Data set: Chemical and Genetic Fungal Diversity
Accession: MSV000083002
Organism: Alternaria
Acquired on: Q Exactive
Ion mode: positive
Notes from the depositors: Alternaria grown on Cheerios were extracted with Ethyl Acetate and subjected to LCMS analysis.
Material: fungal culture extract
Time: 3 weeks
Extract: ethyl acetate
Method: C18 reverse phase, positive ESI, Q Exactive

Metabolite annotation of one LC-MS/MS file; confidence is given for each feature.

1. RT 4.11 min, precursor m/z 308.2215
81.070 -- 56 = C6H9+, 95.085 -- 46 = C7H11+, 120.081 -- 100, 123.080 -- 69 = C8H11O+ loss of C10H19NO2,
151.039 -- 50 = C8H7O3+ loss of C10H23N, 154.050 -- 55 = C7H8NO3+ loss of C11H22, 177.054 -- 79, 231.065 -- 44,
245.154 -- 98 = C16H21O2+ loss of C2H9NO, 267.102 -- 47
-> The ion is C18H30NO3+.

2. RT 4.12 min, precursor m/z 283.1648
84.081 -- 8 = C5H10N+ loss of C9H13NO4, 98.096 -- 5 = C6H12N+ loss of C8H11NO4, 110.096 -- 36 = C7H12N+ loss of C7H11NO4, 177.088 -- 15,
181.170 -- 4 = C11H21N2+ loss of C3H2O4, 209.165 -- 41 = C12H21N2O+ loss of C2H2O3, 237.159 -- 27 = C13H21N2O2+ loss of CH2O2, 255.170 -- 100 = C13H23N2O3+ loss of CO,
256.173 -- 8, 283.165 -- 87 = precursor
-> The ion is C14H23N2O4+. Likely class: Carboxylic acids and derivatives.

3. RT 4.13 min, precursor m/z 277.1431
161.096 -- 5 = C11H13O+ loss of C5H8O3, 171.117 -- 7 = C13H15+ loss of C3H6O4, 189.127 -- 8 = C13H17O+ loss of C3H4O3, 197.132 -- 6 = C15H17+ loss of CH4O4,
213.127 -- 16 = C15H17O+ loss of CH2O2 + H2O, 215.143 -- 8 = C15H19O+ loss of CH2O3, 217.122 -- 100 = C14H17O2+ loss of C2H4O2, 218.125 -- 8,
231.138 -- 16 = C15H19O2+ loss of CH2O2, 259.133 -- 5 = C16H19O3+ loss of H2O
-> The ion is C16H21O4+.

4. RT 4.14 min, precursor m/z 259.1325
161.096 -- 13 = C11H13O+ loss of C5H6O2, 171.116 -- 23 = C13H15+ loss of C3H4O3, 189.127 -- 17 = C13H17O+ loss of C3H2O2, 197.132 -- 16 = C15H17+ loss of CH2O3,
213.127 -- 35 = C15H17O+ loss of CH2O2, 215.143 -- 16 = C15H19O+ loss of CO2, 217.122 -- 100 = C14H17O2+ loss of C2H2O, 218.125 -- 11,
231.138 -- 20 = C15H19O2+ loss of CO, 259.131 -- 6 = precursor
-> The ion is C16H19O3+.

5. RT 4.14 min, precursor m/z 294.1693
95.049 -- 8 = C6H7O+ loss of C10H17NO3, 213.127 -- 13 = C15H17O+ loss of CH7NO3, 215.143 -- 8 = C15H19O+ loss of CH5NO3, 217.122 -- 100 = C14H17O2+ loss of C2H7NO2,
218.126 -- 7, 231.138 -- 12 = C15H19O2+ loss of CH5NO2, 258.084 -- 13, 259.132 -- 23 = C16H19O3+ loss of H2O + NH3,
276.159 -- 32 = C16H22NO3+ loss of H2O, 294.171 -- 31 = precursor
-> The ion is C16H24NO4+.

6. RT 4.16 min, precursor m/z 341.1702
84.081 -- 12 = C5H10N+, 168.102 -- 41 = C9H14NO2+ loss of C7H11NO4, 184.133 -- 7 = C10H18NO2+ loss of C6H7NO4, 249.159 -- 6 = C14H21N2O2+ loss of C2H4O4,
267.170 -- 62 = C14H23N2O3+ loss of C2H2O3, 268.173 -- 6, 295.165 -- 45 = C15H23N2O4+ loss of CH2O2, 313.175 -- 52 = C15H25N2O5+ loss of CO,
323.159 -- 16 = C16H23N2O5+ loss of H2O, 341.170 -- 100 = precursor
-> Ion C16H25N2O6+, likely [M+H]+ of C16H24N2O6; structure open.

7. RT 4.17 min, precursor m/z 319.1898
85.028 -- 38 = C4H5O2+, 145.101 -- 51 = C11H13+ loss of C8H14O4, 149.096 -- 47 = C10H13O+ loss of C9H14O3, 173.132 -- 49 = C13H17+ loss of C6H10O4,
201.127 -- 51 = C14H17O+ loss of C5H10O3, 241.158 -- 38 = C17H21O+ loss of C2H6O3, 243.138 -- 40 = C16H19O2+ loss of C3H8O2, 259.169 -- 38 = C17H23O2+ loss of C2H4O2,
301.180 -- 37 = C19H25O3+ loss of H2O, 319.191 -- 100 = precursor
-> The ion is C19H27O4+.

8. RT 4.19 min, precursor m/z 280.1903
97.101 -- 5 = C7H13+ loss of C9H13NO3, 124.039 -- 38 = C6H6NO2+ loss of C10H20O, 138.055 -- 13 = C7H8NO2+ loss of C9H18O, 152.070 -- 3,
161.059 -- 3, 166.086 -- 12 = C9H12NO2+ loss of C7H14O, 179.070 -- 3, 192.102 -- 10 = C11H14NO2+ loss of C5H12O,
262.180 -- 100 = C16H24NO2+ loss of H2O, 263.183 -- 8
-> Ion C16H26NO3+, likely [M+H]+ of C16H25NO3; structure open. Likely class: Pyridines and derivatives.
Chance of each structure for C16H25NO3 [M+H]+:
  deoxyakanthomycin, CC1CC(C)C(c2c(O)ccnc2O)C(C)C(C)(O)C1, p=0.48
  not listed, p=0.52

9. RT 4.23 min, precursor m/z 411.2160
93.070 -- 80 = C7H9+, 121.065 -- 100 = C8H9O+, 149.060 -- 59 = C9H9O2+, 157.101 -- 64 = C12H13+,
167.070 -- 37 = C9H11O3+, 209.132 -- 36 = C16H17+, 227.143 -- 99 = C16H19O+ loss of C9H12O4, 243.138 -- 48 = C16H19O2+ loss of C9H12O3,
271.132 -- 75 = C17H19O3+ loss of C8H12O2, 411.217 -- 36 = precursor
-> The ion is C25H31O5+.

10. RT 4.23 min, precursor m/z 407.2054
153.054 -- 100 = C8H9O3+, 205.086 -- 5 = C12H13O3+, 219.138 -- 11 = C14H19O2+ loss of C8H12O5, 255.137 -- 10 = C17H19O2+ loss of C5H12O5,
273.148 -- 15 = C17H21O3+ loss of C5H10O4, 291.158 -- 5 = C17H23O4+ loss of C5H8O3, 353.174 -- 6 = C22H25O4+ loss of 3 H2O, 371.185 -- 6 = C22H27O5+ loss of 2 H2O,
389.195 -- 9 = C22H29O6+ loss of H2O, 407.206 -- 69 = precursor
-> Ion C22H31O7+, likely [M+H]+ of C22H30O7; structure open.

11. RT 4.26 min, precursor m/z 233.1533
119.085 -- 7 = C9H11+ loss of C6H10O2, 133.101 -- 9 = C10H13+ loss of C5H8O2, 147.117 -- 24 = C11H15+ loss of C4H6O2, 157.101 -- 11 = C12H13+ loss of C3H8O2,
173.096 -- 7 = C12H13O+ loss of C3H8O, 173.132 -- 19 = C13H17+ loss of C2H4O2, 175.111 -- 100 = C12H15O+ loss of C3H6O, 191.143 -- 21 = C13H19O+ loss of C2H2O,
215.143 -- 12 = C15H19O+ loss of H2O, 233.152 -- 35 = precursor
-> The ion is C15H21O2+.

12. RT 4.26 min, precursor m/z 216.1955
69.070 -- 26 = C5H9+ loss of C7H17NO2, 81.070 -- 33 = C6H9+ loss of C6H17NO2, 83.085 -- 56 = C6H11+ loss of C6H15NO2, 95.085 -- 27 = C7H11+ loss of C5H15NO2,
97.101 -- 41 = C7H13+ loss of C5H13NO2, 107.085 -- 31 = C8H11+ loss of C4H15NO2, 163.148 -- 100 = C12H19+ loss of 2 H2O + NH3, 181.158 -- 58 = C12H21O+ loss of H2O + NH3,
198.185 -- 31 = C12H24NO+ loss of H2O, 216.196 -- 30 = precursor
-> The ion is C12H26NO2+.

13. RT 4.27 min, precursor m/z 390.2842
74.024 -- 25 = C2H4NO2+, 95.085 -- 16 = C7H11+, 149.023 -- 46 = C8H5O3+, 248.237 -- 43 = C17H30N+ loss of C3H10O6,
266.247 -- 41 = C17H32NO+ loss of C3H8O5, 294.242 -- 29 = C18H32NO2+ loss of C2H8O4, 312.253 -- 100 = C18H34NO3+ loss of C2H6O3, 313.256 -- 12,
330.263 -- 62 = C18H36NO4+ loss of C2H4O2, 390.285 -- 24 = precursor
-> Ion C20H40NO6+, likely [M+H]+ of C20H39NO6; structure open.

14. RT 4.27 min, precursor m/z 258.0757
105.033 -- 2 = C7H5O+ loss of C7H7NO3, 136.039 -- 3 = C7H6NO2+ loss of C7H6O2, 197.047 -- 12 = C12H7NO2+•, 198.053 -- 1,
214.049 -- 5 = C12H8NO3+ loss of C2H4O, 215.057 -- 2 = C12H9NO3+•, 217.122 -- 1, 225.041 -- 4 = C13H7NO3+•,
243.052 -- 3 = C13H9NO4+•, 258.076 -- 100 = precursor
-> Ion C14H12NO4+, likely [M+H]+ of C14H11NO4; structure open.
Chance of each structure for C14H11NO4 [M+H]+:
  COc1ccc2c(c1OC)C(=O)c1c[nH]cc1C2=O (in silico), p=0.14
  COc1ccc2c(c1OC)C(=CC#N)C=C(O)C2=O, p=0.12
  not listed, p=0.74

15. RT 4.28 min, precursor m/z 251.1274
83.049 -- 14 = C5H7O+ loss of C9H12O3, 111.080 -- 7 = C7H11O+ loss of C7H8O3, 139.039 -- 33 = C7H7O3+ loss of C7H12O, 139.075 -- 27 = C8H11O2+ loss of C6H8O2,
145.101 -- 8 = C11H13+ loss of C3H6O4, 167.070 -- 13 = C9H11O3+ loss of C5H8O, 168.078 -- 18 = C9H12O3+•, 205.122 -- 9 = C13H17O2+ loss of CH2O2,
233.117 -- 9 = C14H17O3+ loss of H2O, 251.127 -- 100 = precursor
-> Ion C14H19O4+, likely [M+H]+ of C14H18O4; structure open.

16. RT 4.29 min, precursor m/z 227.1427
121.101 -- 10, 157.101 -- 11 = C12H13+ loss of C4H6O, 167.070 -- 9, 170.108 -- 5 = C13H14+•,
179.085 -- 6 = C14H11+ loss of C2H8O, 185.097 -- 8 = C13H13O+ loss of C3H6, 185.132 -- 7 = C14H17+ loss of C2H2O, 194.109 -- 10 = C15H14+•,
209.133 -- 25 = C16H17+ loss of H2O, 227.143 -- 100 = precursor
-> The ion is C16H19O+.

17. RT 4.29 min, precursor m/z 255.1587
95.085 -- 3, 97.065 -- 100 = C6H9O+ loss of C8H14O3, 98.068 -- 3, 99.044 -- 6 = C5H7O2+ loss of C9H16O2,
123.080 -- 32 = C8H11O+ loss of C6H12O3, 135.117 -- 3, 137.096 -- 3, 139.075 -- 3,
183.101 -- 49 = C10H15O3+ loss of C4H8O, 184.105 -- 3
-> Best ion formula, uncertain: C14H23O4+.

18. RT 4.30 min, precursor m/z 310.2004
97.101 -- 7 = C7H13+, 154.050 -- 65 = C7H8NO3+ loss of C10H20O, 162.055 -- 3, 168.065 -- 17 = C8H10NO3+ loss of C9H18O,
182.081 -- 4 = C9H12NO3+ loss of C8H16O, 196.096 -- 18 = C10H14NO3+ loss of C7H14O, 203.106 -- 4, 222.112 -- 11 = C12H16NO3+ loss of C5H12O,
292.190 -- 100 = C17H26NO3+ loss of H2O, 293.193 -- 11
-> Ion C17H28NO4+, likely [M+H]+ of C17H27NO4; structure open.
Chance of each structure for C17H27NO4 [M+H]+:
  COn1ccc(O)c(C2C(C)CC(C)CC(C)(O)C2C)c1=O, p=0.49
  CCC1C(c2c(O)ccn(O)c2=O)C(C)CC(C)CC1(C)O (in silico), p=0.03
  not listed, p=0.48

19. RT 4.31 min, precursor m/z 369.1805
121.065 -- 100 = C8H9O+, 122.067 -- 4, 135.080 -- 2, 150.091 -- 13 = C9H12NO+,
161.060 -- 5 = C10H9O2+, 164.107 -- 35 = C10H14NO+, 165.110 -- 2, 192.102 -- 3,
341.185 -- 9 = C20H25N2O3+ loss of CO, 369.179 -- 32 = precursor
-> Ion C21H25N2O4+, likely [M+H]+ of C21H24N2O4; structure open. Likely class: Carboxylic acids and derivatives.
Chance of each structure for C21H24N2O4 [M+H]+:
  COc1ccc(CC2NC(=O)C(Cc3ccc(OC)cc3)N(C)C2=O)cc1 (in silico), p=0.16
  COc1ccc(CC2C(=O)N(C)C(Cc3ccc(O)cc3)C(=O)N2C)cc1 (in silico), p=0.04
  not listed, p=0.80

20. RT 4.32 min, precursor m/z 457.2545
177.089 -- 2 = C9H14NaO2+, 178.096 -- 5, 191.068 -- 27 = C9H12NaO3+, 192.075 -- 12,
292.060 -- 2, 301.140 -- 9 = C16H22NaO4+ loss of C9H16O2, 302.148 -- 6 = C16H23NaO4+•, 315.156 -- 2 = C17H24NaO4+ loss of C8H14O2,
439.245 -- 3 = C25H36NaO5+ loss of H2O, 457.256 -- 100 = precursor
-> Ion C25H38NaO6+, likely [M+Na]+ of C25H38O6; structure open.

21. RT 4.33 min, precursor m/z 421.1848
121.065 -- 8 = C8H9O+, 135.080 -- 7 = C9H11O+, 153.054 -- 66 = C8H9O3+, 173.096 -- 6 = C12H13O+,
187.111 -- 8 = C13H15O+, 205.122 -- 7 = C13H17O2+, 233.117 -- 10 = C14H17O3+ loss of C8H12O5, 269.117 -- 10 = C17H17O3+ loss of C5H12O5,
287.127 -- 7 = C17H19O4+ loss of C5H10O4, 421.184 -- 100 = precursor
-> Ion C22H29O8+, likely [M+H]+ of C22H28O8; structure open.
Chance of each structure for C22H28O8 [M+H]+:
  Emerone A, Cc1oc(=O)c2c(c1C)OC1(C)C(O)C(=O)C3(O)C(C)(C)C(=O)CC3(O)C(C)C1C2, p=0.07
  Aspertetranone C, Cc1oc(=O)c2c(c1C)OC1(C)C(C2)C(C)C2(O)CC(=O)C(C)(C)C(=O)C2(O)C1O, p=0.07
  not listed, p=0.86

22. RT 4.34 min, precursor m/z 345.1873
163.072 -- 52 = C6H7N6+ loss of C7H18O5, 164.075 -- 2, 177.088 -- 100 = C7H9N6+ loss of C6H16O5, 178.092 -- 4,
207.098 -- 56, 208.102 -- 3, 239.125 -- 8 = C9H15N6O2+ loss of C4H10O3, 253.140 -- 3,
269.135 -- 4 = C10H17N6O3+ loss of C3H8O2, 283.151 -- 3
-> The ion is C13H25N6O5+. This ion alone may not settle the call.

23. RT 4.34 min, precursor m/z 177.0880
55.029 -- 2 = C2H3N2+ loss of C5H6N4, 69.045 -- 20 = C3H5N2+ loss of C4H4N4, 82.040 -- 2 = C3H4N3+ loss of C4H5N3, 96.055 -- 14 = C4H6N3+ loss of C3H3N3,
119.049 -- 3, 123.066 -- 4 = C5H7N4+ loss of C2H2N2, 131.085 -- 2, 148.062 -- 3 = C6H6N5+ loss of CH3N,
150.077 -- 2 = C6H8N5+ loss of HCN, 177.088 -- 100 = precursor
-> Best ion formula, uncertain: C7H9N6+. May be an in-source fragment of 22.

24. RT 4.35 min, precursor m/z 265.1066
83.049 -- 26 = C5H7O+ loss of C9H10O4, 135.044 -- 10 = C8H7O2+ loss of C6H10O3, 139.039 -- 100 = C7H7O3+ loss of C7H10O2, 191.106 -- 12 = C12H15O2+ loss of C2H2O3,
194.094 -- 14 = C11H14O3+•, 195.101 -- 18 = C11H15O3+ loss of C3H2O2, 203.106 -- 81 = C13H15O2+ loss of CH2O3, 219.101 -- 9 = C13H15O3+ loss of CH2O2,
247.096 -- 37 = C14H15O4+ loss of H2O, 265.107 -- 64 = precursor
-> The ion is C14H17O5+.

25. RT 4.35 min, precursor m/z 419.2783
81.070 -- 36 = C6H9+, 93.070 -- 44 = C7H9+, 95.085 -- 55 = C7H11+, 107.085 -- 33 = C8H11+,
109.101 -- 30 = C8H13+, 121.101 -- 33, 365.247 -- 33 = C25H33O2+ loss of 3 H2O, 383.257 -- 89 = C25H35O3+ loss of 2 H2O,
401.268 -- 100 = C25H37O4+ loss of H2O, 419.279 -- 95 = precursor
-> Ion C25H39O5+, likely [M+H]+ of C25H38O5; structure open.

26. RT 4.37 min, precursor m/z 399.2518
81.070 -- 41 = C6H9+, 93.070 -- 71 = C7H9+, 95.085 -- 61 = C7H11+, 107.085 -- 50 = C8H11+,
119.085 -- 39 = C9H11+, 121.101 -- 45, 159.116 -- 62 = C12H15+, 337.158 -- 49,
381.242 -- 72 = C25H33O3+ loss of H2O, 399.254 -- 100 = precursor
-> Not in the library, but it fragments like terpestacin (CC1=CCC2(C)C(=O)C(=O)C(=C(C)CO)C2CCC(C)C(O)CCC(C)=CCC1) offset by -4.0313 = -H4. Likely C25H34O4, observed as [M+H]+. The scaffold is a hypothesis.

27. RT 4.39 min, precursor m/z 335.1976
74.096 -- 3, 86.096 -- 16 = C5H12N+, 127.039 -- 4 = C6H7O3+, 128.107 -- 18 = C7H14NO+,
134.096 -- 91 = C9H12N+, 135.100 -- 4, 156.102 -- 3, 180.102 -- 100 = C10H14NO2+ loss of C8H13NO2,
181.105 -- 5, 229.158 -- 4 = C16H21O+ loss of C2H6N2O3
-> Ion C18H27N2O4+, likely [M+H]+ of C18H26N2O4; structure open. Likely class: Carboxylic acids and derivatives.
Chance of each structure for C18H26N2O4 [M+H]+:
  Simplicilliumtide H, CCC(C)C(NC(C)=O)C(=O)N(C)C(Cc1ccccc1)C(=O)O, p=0.24
  CC(=O)NC(CC(C)C)C(=O)N(C)C(Cc1ccccc1)C(=O)O (in silico), p=0.06
  not listed, p=0.70

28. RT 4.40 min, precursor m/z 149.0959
55.018 -- 9 = C3H3O+ loss of C7H10, 79.054 -- 20 = C6H7+ loss of C4H6O, 91.054 -- 9 = C7H7+ loss of C3H6O, 93.070 -- 35 = C7H9+ loss of C3H4O,
105.033 -- 17 = C7H5O+ loss of C3H8, 105.070 -- 10 = C8H9+ loss of C2H4O, 107.085 -- 22 = C8H11+ loss of C2H2O, 121.101 -- 19,
131.085 -- 29 = C10H11+ loss of H2O, 149.096 -- 100 = precursor
-> The ion is C10H13O+.

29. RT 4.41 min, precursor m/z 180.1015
56.965 -- 15, 97.991 -- 6, 120.044 -- 22 = C7H6NO+ loss of C3H8O, 121.065 -- 11 = C8H9O+ loss of C2H5NO,
134.096 -- 100 = C9H12N+ loss of CH2O2, 135.080 -- 6 = C9H11O+ loss of CH3NO, 135.100 -- 7, 152.107 -- 6 = C9H14NO+ loss of CO,
163.075 -- 6 = C10H11O2+ loss of NH3, 180.102 -- 30 = precursor
-> The ion is C10H14NO2+. Possibly formed in the source.

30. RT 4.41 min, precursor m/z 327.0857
149.132 -- 1, 252.078 -- 1, 267.064 -- 1, 281.080 -- 38 = C17H13O4+ loss of CH2O2,
282.083 -- 4, 283.059 -- 1, 309.075 -- 1, 312.062 -- 11 = C17H12O6+•,
313.066 -- 1, 327.085 -- 100 = precursor
-> Ion C18H15O6+, likely [M+H]+ of C18H14O6; structure open.

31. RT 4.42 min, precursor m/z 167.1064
67.054 -- 14 = C5H7+ loss of C5H8O2, 79.054 -- 20 = C6H7+ loss of C4H8O2, 81.070 -- 14 = C6H9+ loss of C4H6O2, 84.960 -- 37,
93.070 -- 28 = C7H9+ loss of C3H6O2, 107.085 -- 100 = C8H11+ loss of C2H4O2, 121.101 -- 35, 131.085 -- 26 = C10H11+ loss of 2 H2O,
149.096 -- 59 = C10H13O+ loss of H2O, 167.106 -- 31 = precursor
-> The ion is C10H15O2+.

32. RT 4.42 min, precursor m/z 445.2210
93.070 -- 100 = C7H9+, 95.085 -- 80 = C7H11+, 121.065 -- 99 = C8H9O+, 123.080 -- 52 = C8H11O+,
135.080 -- 64 = C9H11O+, 139.075 -- 61 = C8H11O2+, 149.059 -- 60 = C9H9O2+, 175.111 -- 84 = C12H15O+,
217.122 -- 65 = C14H17O2+, 245.116 -- 66 = C15H17O3+
-> The ion is C25H33O7+.

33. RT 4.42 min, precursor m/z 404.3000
81.070 -- 14 = C6H9+, 88.039 -- 45 = C3H6NO2+, 95.085 -- 16 = C7H11+, 262.252 -- 65 = C18H32N+ loss of C3H10O6,
280.263 -- 71 = C18H34NO+ loss of C3H8O5, 308.258 -- 49 = C19H34NO2+ loss of C2H8O4, 326.268 -- 100 = C19H36NO3+ loss of C2H6O3, 344.278 -- 45 = C19H38NO4+ loss of C2H4O2,
386.289 -- 25 = C21H40NO5+ loss of H2O, 404.299 -- 45 = precursor
-> Ion C21H42NO6+, likely [M+H]+ of C21H41NO6; structure open.

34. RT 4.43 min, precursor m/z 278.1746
157.101 -- 5 = C12H13+ loss of C4H11NO3, 197.132 -- 21 = C15H17+ loss of CH7NO3, 199.111 -- 6 = C14H15O+ loss of C2H9NO2, 201.127 -- 6 = C14H17O+ loss of C2H7NO2,
215.143 -- 100 = C15H19O+ loss of CH5NO2, 216.146 -- 9, 225.127 -- 6 = C16H17O+ loss of 2 H2O + NH3, 243.137 -- 78 = C16H19O2+ loss of H2O + NH3,
244.141 -- 8, 278.174 -- 9 = precursor
-> Ion C16H24NO3+, likely [M+NH4]+ of C16H20O3; structure open.

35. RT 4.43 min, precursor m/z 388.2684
57.034 -- 7 = C3H5O+, 95.085 -- 9 = C7H11+, 264.232 -- 58 = C17H30NO+ loss of C3H8O5, 265.236 -- 7,
282.242 -- 64 = C17H32NO2+ loss of C3H6O4, 283.246 -- 7, 310.237 -- 20 = C18H32NO3+ loss of C2H6O3, 328.247 -- 100 = C18H34NO4+ loss of C2H4O2,
329.251 -- 12, 388.268 -- 19 = precursor
-> Ion C20H38NO6+, likely [M+H]+ of C20H37NO6; structure open.

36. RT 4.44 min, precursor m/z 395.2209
93.070 -- 51 = C7H9+, 135.080 -- 41 = C9H11O+, 175.111 -- 56 = C12H15O+, 235.148 -- 46 = C18H19+ loss of C7H12O4,
243.137 -- 53 = C16H19O2+ loss of C9H12O2, 291.173 -- 54 = C21H23O+ loss of C4H8O3, 309.183 -- 39, 337.179 -- 39 = C22H25O3+ loss of C3H6O,
377.210 -- 50 = C25H29O3+ loss of H2O, 395.220 -- 100 = precursor
-> The ion is C25H31O4+.

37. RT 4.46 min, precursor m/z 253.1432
69.070 -- 63 = C5H9+ loss of C9H12O4, 93.070 -- 40 = C7H9+ loss of C7H12O4, 95.085 -- 43 = C7H11+ loss of C7H10O4, 125.096 -- 44 = C8H13O+ loss of C6H8O3,
137.096 -- 100 = C9H13O+ loss of C5H8O3, 149.096 -- 92 = C10H13O+ loss of C4H8O3, 167.106 -- 55 = C10H15O2+ loss of C4H6O2, 212.128 -- 51,
235.096 -- 72, 253.142 -- 79 = precursor
-> The ion is C14H21O4+.
Chance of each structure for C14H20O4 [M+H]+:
  bis(3-methylbut-2-enyl) (E)-but-2-enedioate, CC(C)=CCOC(=O)C=CC(=O)OCC=C(C)C, p=0.05
  (3,5-dihydroxy-1-adamantyl) 2-methylprop-2-enoate, C=C(C)C(=O)OC12CC3CC(O)(CC(O)(C3)C1)C2, p=0.05
  not listed, p=0.90

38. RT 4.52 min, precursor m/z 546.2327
116.070 -- 21 = C5H10NO2+, 121.065 -- 10 = C8H9O+, 162.076 -- 12 = C6H12NO4+, 311.127 -- 12 = C19H19O4+,
321.148 -- 17 = C21H21O3+, 331.132 -- 90, 339.158 -- 17 = C21H23O4+, 349.142 -- 100 = C22H21O4+ loss of C6H15NO6,
350.146 -- 12, 367.153 -- 71 = C22H23O5+ loss of C6H13NO5
-> The ion is C28H36NO10+.
